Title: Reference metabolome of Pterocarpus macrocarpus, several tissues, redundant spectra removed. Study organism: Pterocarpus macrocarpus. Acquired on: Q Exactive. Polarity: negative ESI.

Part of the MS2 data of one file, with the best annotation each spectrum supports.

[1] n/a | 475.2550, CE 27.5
58.0060:1 59.0138:100[C2H3O2-] 60.0172:1 71.0138:19[C3H3O2-] 72.9932:1 73.0295:8[C3H5O2-] 83.0139:3 85.0295:5[C4H5O2-] 87.0088:3 87.0451:2 89.0245:11[C3H5O3-] 95.0140:1 99.0089:1 101.0244:12[C4H5O3-] 101.0611:1 109.0297:1 113.0245:10[C5H5O3-] 119.0350:4 119.0499:2 135.0452:2 143.0350:2 145.0294:3 149.0092:2 151.0037:2 159.1026:2 161.0457:4[C6H9O5-] 179.0349:1 179.0563:3 271.0608:3 271.1909:3 303.1448:3 327.1812:2 345.1921:2 415.2332:7 416.2392:1 433.2440:8
Which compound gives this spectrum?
The ion is C23H39O10-. (p = 0.99)

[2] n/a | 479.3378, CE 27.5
61.9882:2 83.0503:57[C5H7O-] 87.0087:10[C3H3O3-] 97.0658:11[C6H9O-] 99.0452:7[C5H7O2-] 107.0502:2 111.0452:100[C6H7O2-] 112.0482:2 116.1030:2 121.0654:1 125.0609:13[C7H9O2-] 126.0323:2 127.0402:52[C6H7O3-] 138.0313:2 151.0406:1 311.2953:5 351.2914:14[C22H39O3-] 391.3570:6 417.3377:5[C27H45O3-] 435.3486:9[C27H47O4-] 461.5122:2 479.3379:94[C28H47O6- precursor]
What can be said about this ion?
Formula only (level 4): ion C28H47O6-; adduct uncertain.

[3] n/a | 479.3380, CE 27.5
83.0503:25[C5H7O-] 87.0089:14[C3H3O3-] 96.9605:1 97.0660:7[C6H9O-] 99.0451:1 107.0502:1 111.0452:100[C6H7O2-] 112.0485:2 123.0817:2 125.0608:10[C7H9O2-] 167.0108:1 229.2601:1 281.2872:1 311.2961:7[C20H39O2-] 373.3491:1 375.3243:1 391.3595:5[C26H47O2-] 417.3388:2 435.3483:18[C27H47O4-] 436.3512:2 479.3387:6[C28H47O6- precursor]
Best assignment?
The ion is C28H47O6-. (p = 1.00)

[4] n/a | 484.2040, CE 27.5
57.0346:1 59.0138:14[C2H3O2-] 61.9883:100 71.0138:3 72.9931:1 85.0297:1 87.0087:4 89.0247:1 101.0246:2 103.0039:2 112.9884:1 113.0246:1 119.0501:1 135.0452:3 149.0092:2 161.0247:1 163.0403:1 179.0351:2 352.2213:3 353.2325:4
Annotation?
Precursor ion composition C19H34NO13-; no structure assigned.

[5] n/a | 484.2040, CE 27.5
57.0346:1 59.0138:14[C2H3O2-] 61.9883:100 71.0138:3 72.9931:1 85.0297:1 87.0087:4 89.0247:1 101.0246:2 103.0039:2 112.9884:1 113.0246:1 119.0501:1 135.0452:3 149.0092:2 161.0247:1 163.0403:1 179.0351:2 352.2213:3 353.2325:4
Identity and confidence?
The ion is best explained as C19H34NO13-.

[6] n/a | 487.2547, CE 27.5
57.0345:16[C3H5O-] 58.0059:2 59.0138:100[C2H3O2-] 61.9884:4 69.0347:2 71.0137:4[C3H3O2-] 72.9931:6[C2HO3-] 81.0711:2 85.0297:2 87.0088:38[C3H3O3-] 101.0246:1 103.0038:48[C3H3O4-] 109.0294:1 112.9880:7[C4HO4-] 119.0503:3 125.0973:3 130.9987:24[C4H3O5-] 134.0375:4 135.0453:18[C8H7O2-] 145.0290:2 149.0093:3 161.0239:2 163.0398:4[C9H7O3-] 179.0351:10[C9H7O4-] 193.0508:4 211.1703:12[C13H23O2-] 219.0298:2 224.0473:2 268.0372:8 283.0613:24 284.0640:2 293.0313:2 355.2489:73 356.2519:8 427.1031:3 487.2526:14[C24H39O10- precursor]
Identity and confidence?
The ion is C24H39O10-. (p = 0.98)

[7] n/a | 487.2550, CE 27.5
57.0344:3 58.0058:3 59.0138:89[C2H3O2-] 61.9883:8 71.0138:5[C3H3O2-] 71.0503:7[C4H7O-] 72.9932:6[C2HO3-] 73.0296:2 83.0503:3 85.0295:3 85.0659:15[C5H9O-] 87.0088:40[C3H3O3-] 89.0246:2 99.0087:3 101.0240:3 103.0038:32[C3H3O4-] 112.9881:10[C4HO4-] 113.0245:2 119.0504:4 130.9987:15[C4H3O5-] 134.0373:3 135.0454:14[C8H7O2-] 139.1129:4 143.1076:3 149.0092:2 153.1285:4[C10H17O-] 161.0245:3 163.0398:5[C9H7O3-] 179.0349:8[C9H7O4-] 193.0506:3 219.0302:3 293.0313:2 311.2609:6[C19H35O3-] 355.2490:100[C20H35O5-] 356.2525:11 487.2547:10[C24H39O10- precursor]
Annotation?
The ion is C24H39O10-. (p = 0.98)

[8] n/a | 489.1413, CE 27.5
59.0138:29[C2H3O2-] 71.0137:2 87.0087:1 101.0244:2 109.0295:2 123.0087:1 124.0166:2 133.0295:5[C8H5O2-] 135.0455:2 136.0165:2 137.0247:2 145.0296:1 148.0165:1 151.0034:2 161.0247:3 179.0351:2 199.0400:2 211.0400:2 213.0548:2 214.0627:1 225.0560:2 226.0634:2 227.0346:3 241.0507:4[C14H9O4-] 253.0507:2 255.0301:6 269.0452:9 270.0532:96[C15H10O5-•] 271.0562:7 284.0330:5 285.0407:43[C15H9O6-] 285.0767:100[C16H13O5-] 286.0439:3 286.0801:9 429.1206:4 489.1404:6[C24H25O11- precursor]
Best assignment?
Ion C24H25O11-, likely [M-H]- of C24H26O11; structure open. (p = 0.96)

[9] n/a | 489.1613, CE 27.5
59.0138:100[C2H3O2-] 71.0138:61[C3H3O2-] 72.9932:7[C2HO3-] 85.0296:15[C4H5O2-] 87.0087:10[C3H3O3-] 89.0245:76[C3H5O3-] 101.0244:51[C4H5O3-] 109.0297:8[C6H5O2-] 113.0245:21[C5H5O3-] 119.0351:39[C4H7O4-] 119.0499:20[C8H7O-] 123.0452:11[C7H7O2-] 134.0374:9 135.0454:10[C8H7O2-] 147.0454:16[C9H7O2-] 148.0531:93[C9H8O2-•] 149.0092:8[C4H5O6-] 159.0451:11[C10H7O2-] 163.0401:15[C9H7O3-] 163.0765:81[C10H11O2-] 179.0558:23[C6H11O6-] 187.0401:8[C11H7O3-] 189.0558:7[C11H9O3-] 202.0638:14[C12H10O3-•] 205.0870:10[C12H13O3-] 211.0756:14 214.0638:18[C13H10O3-•] 217.0866:17[C13H13O3-] 229.0872:10[C14H13O3-] 235.0976:8[C13H15O4-] 247.0975:73[C14H15O4-] 291.0869:12 309.0977:19 327.1071:8 357.0986:16[C19H17O7-] 489.1613:65[C21H29O13- precursor]
Annotation?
Ion C21H29O13-, likely [M-H]- of C21H30O13; structure open. (p = 0.98)

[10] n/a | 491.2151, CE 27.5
59.0138:100[C2H3O2-] 61.9883:5 71.0138:23[C3H3O2-] 72.9930:5[C2HO3-] 73.0295:9[C3H5O2-] 85.0296:6[C4H5O2-] 87.0088:26[C3H3O3-] 88.0039:4 89.0245:12[C3H5O3-] 93.0344:3 101.0244:16[C4H5O3-] 103.0036:5[C3H3O4-] 109.0294:7[C6H5O2-] 113.0245:8[C5H5O3-] 119.0503:11[C8H7O-] 123.0452:6[C7H7O2-] 134.0376:4 135.0454:32[C8H7O2-] 137.0244:4 147.0453:3 149.0092:23[C4H5O6-] 149.0608:4 151.0403:4 153.0921:5[C9H13O2-] 161.0456:12[C6H9O5-] 163.0402:6[C9H7O3-] 167.0352:5[C8H7O4-] 167.1078:5[C10H15O2-] 179.0353:10[C9H7O4-] 193.0506:5[C10H9O4-] 209.0449:5 211.0763:6[C14H11O2-] 271.0982:4 315.0868:7 359.0753:7 431.2283:10
Best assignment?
The ion is C22H35O12-. (p = 0.95)

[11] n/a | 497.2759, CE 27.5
57.0345:1 58.0060:1 59.0138:44[C2H3O2-] 61.9883:3 69.0344:1 71.0139:26[C3H3O2-] 72.9931:2[C2HO3-] 73.0295:21[C3H5O2-] 83.0140:7[C4H3O2-] 85.0296:5[C4H5O2-] 87.0088:2[C3H3O3-] 89.0245:6[C3H5O3-] 95.0138:1 99.0087:1 101.0245:19[C4H5O3-] 111.0818:1 113.0246:6[C5H5O3-] 119.0350:1 131.0352:1 143.0351:1 152.9952:1 161.0457:1 179.1441:1 195.1388:1 211.1338:2 223.1340:3[C13H19O3-] 275.2018:8[C18H27O2-] 276.2045:1 277.2158:1 293.2126:29[C18H29O3-] 294.2159:3 437.2534:6 438.2579:1 455.2649:14 456.2690:2 497.2757:100[C26H41O9- precursor]
Best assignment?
The ion is C26H41O9-. (p = 0.98)

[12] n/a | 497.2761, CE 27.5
55.0189:1 58.0058:2 59.0139:86[C2H3O2-] 61.9883:4 69.0346:2 71.0139:59[C3H3O2-] 72.0173:1 72.9932:3 73.0295:56[C3H5O2-] 83.0139:20[C4H3O2-] 85.0297:7[C4H5O2-] 87.0087:3 89.0246:11[C3H5O3-] 95.0140:2 97.0297:2 99.0090:3 101.0245:45[C4H5O3-] 112.9880:2 113.0246:13[C5H5O3-] 119.0350:4[C4H7O4-] 125.0246:2 131.0350:4[C5H7O4-] 143.0347:3 149.0451:2 152.9964:2 155.0352:1 161.0458:8[C6H9O5-] 211.1343:2 275.2019:33[C18H27O2-] 276.2050:4 293.2126:20[C18H29O3-] 294.2151:2 437.2555:8[C24H37O7-] 455.2648:19 456.2690:3 497.2759:100[C26H41O9- precursor]
Identity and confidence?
Ion C26H41O9-, likely [M-H]- of C26H42O9; structure open. (p = 0.98)
